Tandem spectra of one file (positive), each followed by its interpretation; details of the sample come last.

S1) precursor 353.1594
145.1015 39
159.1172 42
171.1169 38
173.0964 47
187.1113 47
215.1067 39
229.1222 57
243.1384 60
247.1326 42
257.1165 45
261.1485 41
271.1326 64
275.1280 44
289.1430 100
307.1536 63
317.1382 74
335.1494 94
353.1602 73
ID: C18H25O7+; most likely C18H24O7 as [M+H]+. No structure assigned. (p = 0.90). Observed at 336 s.
Assigned peaks: 159.1172 C12H15+; 171.1169 C13H15+; 173.0964 C12H13O+; 187.1113 C13H15O+; 215.1067 C14H15O2+; 229.1222 C15H17O2+; 243.1384 C16H19O2+; 247.1326 C15H19O3+; 257.1165 C16H17O3+ (C2H8O4 lost); 261.1485 C16H21O3+ (C2H4O4 lost); 271.1326 C17H19O3+ (CH6O4 lost); 275.1280 C16H19O4+ (C2H6O3 lost); 289.1430 C17H21O4+ (CH2O2 + H2O lost); 307.1536 C17H23O5+ (CH2O2 lost); 317.1382 C18H21O5+ (2 H2O lost); 335.1494 C18H23O6+ (H2O lost); 353.1602 C18H25O7+ (precursor)

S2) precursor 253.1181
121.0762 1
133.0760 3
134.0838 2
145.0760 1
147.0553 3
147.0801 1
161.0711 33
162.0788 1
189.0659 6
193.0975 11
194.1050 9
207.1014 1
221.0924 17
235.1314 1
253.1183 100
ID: C12H17N2O4+; most likely C12H16N2O4 as [M+H]+. No structure assigned. (p = 0.99). Observed at 336 s.
Possible structures for C12H16N2O4 [M+H]+ (probability): methyl 3-[5-(3-methoxy-3-oxopropyl)pyrazin-2-yl]propanoate, COC(=O)CCc1cnc(CCC(=O)OC)cn1 0.11; none of these 0.89
Assigned peaks: 133.0760 C8H9N2+; 147.0553 C8H7N2O+; 161.0711 C9H9N2O+ (C3H8O3 lost); 189.0659 C10H9N2O2+ (C2H8O2 lost); 193.0975 C10H13N2O2+ (C2H4O2 lost); 194.1050 C10H14N2O2+•; 221.0924 C11H13N2O3+ (CH4O lost); 253.1183 C12H17N2O4+ (precursor)

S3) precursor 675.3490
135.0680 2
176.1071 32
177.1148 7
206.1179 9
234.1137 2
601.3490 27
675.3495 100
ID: Not annotated. Observed at 339 s.

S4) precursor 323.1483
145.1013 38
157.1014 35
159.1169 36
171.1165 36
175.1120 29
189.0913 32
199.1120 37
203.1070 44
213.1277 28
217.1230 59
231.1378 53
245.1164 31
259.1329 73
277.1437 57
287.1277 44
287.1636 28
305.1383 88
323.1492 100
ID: The ion is C17H23O6+. (p = 1.00). Observed at 342 s.
Assigned peaks: 159.1169 C12H15+; 171.1165 C13H15+; 175.1120 C12H15O+; 189.0913 C12H13O2+; 199.1120 C14H15O+; 203.1070 C13H15O2+; 213.1277 C15H17O+; 217.1230 C14H17O2+; 231.1378 C15H19O2+ (C2H4O4 lost); 245.1164 C15H17O3+ (C2H6O3 lost); 259.1329 C16H19O3+ (CH2O2 + H2O lost); 277.1437 C16H21O4+ (CH2O2 lost); 287.1277 C17H19O4+ (2 H2O lost); 305.1383 C17H21O5+ (H2O lost); 323.1492 C17H23O6+ (precursor)

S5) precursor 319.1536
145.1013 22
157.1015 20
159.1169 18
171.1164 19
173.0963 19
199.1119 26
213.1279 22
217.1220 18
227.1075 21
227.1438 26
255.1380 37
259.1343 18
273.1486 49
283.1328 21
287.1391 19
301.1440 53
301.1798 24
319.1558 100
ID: The ion is C18H23O5+. (p = 1.00). Observed at 343 s.
Assigned peaks: 159.1169 C12H15+; 171.1164 C13H15+; 173.0963 C12H13O+; 199.1119 C14H15O+; 213.1279 C15H17O+; 217.1220 C14H17O2+; 227.1075 C15H15O2+ (C3H8O3 lost); 227.1438 C16H19O+ (C2H4O4 lost); 255.1380 C17H19O2+ (CH2O2 + H2O lost); 273.1486 C17H21O3+ (CH2O2 lost); 283.1328 C18H19O3+ (2 H2O lost); 301.1440 C18H21O4+ (H2O lost); 319.1558 C18H23O5+ (precursor)

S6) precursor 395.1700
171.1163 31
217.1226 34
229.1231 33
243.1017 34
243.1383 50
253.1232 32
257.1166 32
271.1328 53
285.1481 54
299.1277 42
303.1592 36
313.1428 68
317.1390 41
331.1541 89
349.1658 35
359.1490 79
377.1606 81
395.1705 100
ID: C20H27O8+; most likely C20H26O8 as [M+H]+. No structure assigned. (p = 0.94). Observed at 343 s.
Assigned peaks: 171.1163 C13H15+; 217.1226 C14H17O2+; 229.1231 C15H17O2+; 243.1017 C15H15O3+; 243.1383 C16H19O2+; 253.1232 C17H17O2+; 257.1166 C16H17O3+; 271.1328 C17H19O3+; 285.1481 C18H21O3+; 299.1277 C18H19O4+ (C2H8O4 lost); 303.1592 C18H23O4+ (C2H4O4 lost); 313.1428 C19H21O4+ (CH6O4 lost); 317.1390 C18H21O5+ (C2H6O3 lost); 331.1541 C19H23O5+ (CH2O2 + H2O lost); 349.1658 C19H25O6+ (CH2O2 lost); 359.1490 C20H23O6+ (2 H2O lost); 377.1606 C20H25O7+ (H2O lost); 395.1705 C20H27O8+ (precursor)

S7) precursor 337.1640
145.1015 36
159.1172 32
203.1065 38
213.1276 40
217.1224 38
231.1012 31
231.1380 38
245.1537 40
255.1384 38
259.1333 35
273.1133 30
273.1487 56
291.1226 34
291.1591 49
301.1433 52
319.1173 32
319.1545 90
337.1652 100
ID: The ion is C18H25O6+. (p = 1.00). Observed at 344 s.
Assigned peaks: 159.1172 C12H15+; 203.1065 C13H15O2+; 213.1276 C15H17O+; 217.1224 C14H17O2+; 231.1012 C14H15O3+; 231.1380 C15H19O2+; 245.1537 C16H21O2+ (C2H4O4 lost); 255.1384 C17H19O2+ (CH6O4 lost); 259.1333 C16H19O3+ (C2H6O3 lost); 273.1133 C16H17O4+ (C2H8O2 lost); 273.1487 C17H21O3+ (CH2O2 + H2O lost); 291.1226 C16H19O5+ (C2H6O lost); 291.1591 C17H23O4+ (CH2O2 lost); 301.1433 C18H21O4+ (2 H2O lost); 319.1545 C18H23O5+ (H2O lost); 337.1652 C18H25O6+ (precursor)

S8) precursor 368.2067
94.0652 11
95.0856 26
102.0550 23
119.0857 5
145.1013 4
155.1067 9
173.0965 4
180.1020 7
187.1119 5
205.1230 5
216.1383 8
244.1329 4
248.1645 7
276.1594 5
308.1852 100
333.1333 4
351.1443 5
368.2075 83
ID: The ion is C19H30NO6+. (p = 0.97). Observed at 345 s.
Assigned peaks: 94.0652 C6H8N+; 95.0856 C7H11+; 102.0550 C4H8NO2+; 119.0857 C9H11+; 155.1067 C9H15O2+; 173.0965 C12H13O+; 180.1020 C10H14NO2+; 187.1119 C13H15O+; 205.1230 C13H17O2+; 216.1383 C14H18NO+; 248.1645 C15H22NO2+; 276.1594 C16H22NO3+ (C3H8O3 lost); 308.1852 C17H26NO4+ (C2H4O2 lost); 368.2075 C19H30NO6+ (precursor)

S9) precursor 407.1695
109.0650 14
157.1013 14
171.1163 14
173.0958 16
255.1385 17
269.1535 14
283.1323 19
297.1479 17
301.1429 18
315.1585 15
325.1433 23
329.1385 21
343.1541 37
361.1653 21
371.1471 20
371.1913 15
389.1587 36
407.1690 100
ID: C21H27O8+; most likely C21H26O8 as [M+H]+. No structure assigned. (p = 0.75). Observed at 348 s.
Assigned peaks: 109.0650 C7H9O+; 171.1163 C13H15+; 173.0958 C12H13O+; 255.1385 C17H19O2+; 269.1535 C18H21O2+; 283.1323 C18H19O3+; 297.1479 C19H21O3+; 301.1429 C18H21O4+; 315.1585 C19H23O4+ (C2H4O4 lost); 325.1433 C20H21O4+ (CH6O4 lost); 329.1385 C19H21O5+ (C2H6O3 lost); 343.1541 C20H23O5+ (CH2O2 + H2O lost); 361.1653 C20H25O6+ (CH2O2 lost); 389.1587 C21H25O7+ (H2O lost); 407.1690 C21H27O8+ (precursor)

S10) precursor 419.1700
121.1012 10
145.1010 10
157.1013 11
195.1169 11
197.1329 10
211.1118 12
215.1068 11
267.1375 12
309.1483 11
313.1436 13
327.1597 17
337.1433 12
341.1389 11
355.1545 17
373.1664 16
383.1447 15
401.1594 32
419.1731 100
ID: No annotation. Observed at 349 s.

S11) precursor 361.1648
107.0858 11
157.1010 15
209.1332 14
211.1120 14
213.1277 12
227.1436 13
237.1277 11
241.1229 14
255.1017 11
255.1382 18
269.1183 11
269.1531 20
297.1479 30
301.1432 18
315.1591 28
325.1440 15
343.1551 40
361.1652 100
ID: The ion is C20H25O6+. (p = 1.00). Observed at 352 s.
Assigned peaks: 107.0858 C8H11+; 209.1332 C16H17+; 211.1120 C15H15O+; 213.1277 C15H17O+; 227.1436 C16H19O+; 237.1277 C17H17O+; 241.1229 C16H17O2+; 255.1017 C16H15O3+; 255.1382 C17H19O2+; 269.1183 C17H17O3+ (C3H8O3 lost); 269.1531 C18H21O2+ (C2H4O4 lost); 297.1479 C19H21O3+ (CH2O2 + H2O lost); 301.1432 C18H21O4+ (C2H4O2 lost); 315.1591 C19H23O4+ (CH2O2 lost); 325.1440 C20H21O4+ (2 H2O lost); 343.1551 C20H23O5+ (H2O lost); 361.1652 C20H25O6+ (precursor)

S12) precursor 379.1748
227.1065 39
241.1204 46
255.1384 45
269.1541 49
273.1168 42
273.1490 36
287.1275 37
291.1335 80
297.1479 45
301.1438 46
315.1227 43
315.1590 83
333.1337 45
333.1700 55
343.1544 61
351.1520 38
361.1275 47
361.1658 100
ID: C20H27O7+; most likely C20H26O7 as [M+H]+. No structure assigned. (p = 0.95). Observed at 353 s.
Assigned peaks: 227.1065 C15H15O2+; 255.1384 C17H19O2+; 269.1541 C18H21O2+; 273.1490 C17H21O3+; 287.1275 C17H19O4+ (C3H8O3 lost); 297.1479 C19H21O3+ (CH6O4 lost); 301.1438 C18H21O4+ (C2H6O3 lost); 315.1227 C18H19O5+ (C2H8O2 lost); 315.1590 C19H23O4+ (CH2O2 + H2O lost); 333.1337 C18H21O6+ (C2H6O lost); 333.1700 C19H25O5+ (CH2O2 lost); 343.1544 C20H23O5+ (2 H2O lost); 361.1658 C20H25O6+ (H2O lost)

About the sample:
Source given for the study: environmental samples
MS platform: Q Exactive
Preparation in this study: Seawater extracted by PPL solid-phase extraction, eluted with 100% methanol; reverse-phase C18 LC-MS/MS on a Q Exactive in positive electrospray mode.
Latitude and longitude as deposited: 34.85 N, 121.54 W
Method: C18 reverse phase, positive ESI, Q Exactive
Material: seawater dissolved organic matter
Extract: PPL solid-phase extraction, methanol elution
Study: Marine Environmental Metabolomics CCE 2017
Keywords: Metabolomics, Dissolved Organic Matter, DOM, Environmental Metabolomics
